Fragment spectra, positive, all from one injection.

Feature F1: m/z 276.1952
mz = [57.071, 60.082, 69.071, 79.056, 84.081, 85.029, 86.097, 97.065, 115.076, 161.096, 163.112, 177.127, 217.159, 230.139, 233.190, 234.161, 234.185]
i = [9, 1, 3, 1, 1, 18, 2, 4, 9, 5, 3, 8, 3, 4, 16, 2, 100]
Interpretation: Tentative composition C17H26NO2+. Estimated probability 0.69. tR 4.2 min. Collision energy 35.
Peak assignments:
  234.185 C15H24NO+ (loss of C2H2O)
  233.190 C16H25O+ (loss of HNCO)
  177.127 C12H17O+ (loss of C5H9NO)
  161.096 C11H13O+ (loss of C6H13NO)
  115.076 C6H11O2+ (loss of C11H15N)
  85.029 C4H5O2+ (loss of C13H21N)
  57.071 C4H9+

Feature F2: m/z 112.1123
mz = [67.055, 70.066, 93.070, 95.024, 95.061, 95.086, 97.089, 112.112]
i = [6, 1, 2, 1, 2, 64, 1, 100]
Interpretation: Ion formula C7H14N+; adduct and structure open. Estimated probability 1.00. tR 4.3 min. Collision energy 35.
Peak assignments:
  112.112 precursor
  95.086 C7H11+ (loss of NH3)
  67.055 C5H7+ (loss of C2H7N)

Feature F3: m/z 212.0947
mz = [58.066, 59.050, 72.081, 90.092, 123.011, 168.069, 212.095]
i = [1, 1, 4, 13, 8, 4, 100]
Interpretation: Ion formula C7H18NO4S+; adduct and structure open. Estimated probability 1.00. tR 4.3 min. Collision energy 35.
Peak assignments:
  212.095 precursor
  168.069 C5H14NO3S+ (loss of C2H4O)
  123.011 C3H7O3S+ (loss of C4H11NO)
  90.092 C4H12NO+ (loss of C3H6O3S)
  72.081 C4H10N+ (loss of C3H8O4S)
  59.050 C3H7O+ (loss of C4H11NO3S)
  58.066 C3H8N+ (loss of C4H10O4S)

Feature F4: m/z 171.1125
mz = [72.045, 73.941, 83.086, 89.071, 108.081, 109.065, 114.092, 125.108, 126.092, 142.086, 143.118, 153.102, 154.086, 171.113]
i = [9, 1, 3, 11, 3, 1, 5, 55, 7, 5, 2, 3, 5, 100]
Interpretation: Ion formula C8H15N2O2+; adduct and structure open. Estimated probability 0.99. tR 4.4 min. Collision energy 35.
Peak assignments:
  171.113 precursor
  154.086 C8H12NO2+ (loss of NH3)
  153.102 C8H13N2O+ (loss of H2O)
  142.086 C7H12NO2+ (loss of CH3N)
  126.092 C7H12NO+ (loss of CH3NO)
  125.108 C7H13N2+ (loss of CH2O2)
  114.092 C6H12NO+ (loss of C2H3NO)
  108.081 C7H10N+ (loss of CH5NO2)
  89.071 C3H9N2O+ (loss of C5H6O)
  83.086 C6H11+ (loss of C2H4N2O2)
  72.045 C3H6NO+ (loss of C5H9NO)

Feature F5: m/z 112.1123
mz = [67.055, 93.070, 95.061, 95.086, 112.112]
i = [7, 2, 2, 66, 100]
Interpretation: Ion formula C7H14N+; adduct and structure open. Estimated probability 1.00. tR 4.7 min. Collision energy 35.
Peak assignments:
  112.112 precursor
  95.086 C7H11+ (loss of NH3)
  67.055 C5H7+ (loss of C2H7N)

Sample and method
Organism or sample type: Mus musculus
MS platform: Thermo Q Exactive Orbitrap
Genotype: wild type
Material: placenta
Method: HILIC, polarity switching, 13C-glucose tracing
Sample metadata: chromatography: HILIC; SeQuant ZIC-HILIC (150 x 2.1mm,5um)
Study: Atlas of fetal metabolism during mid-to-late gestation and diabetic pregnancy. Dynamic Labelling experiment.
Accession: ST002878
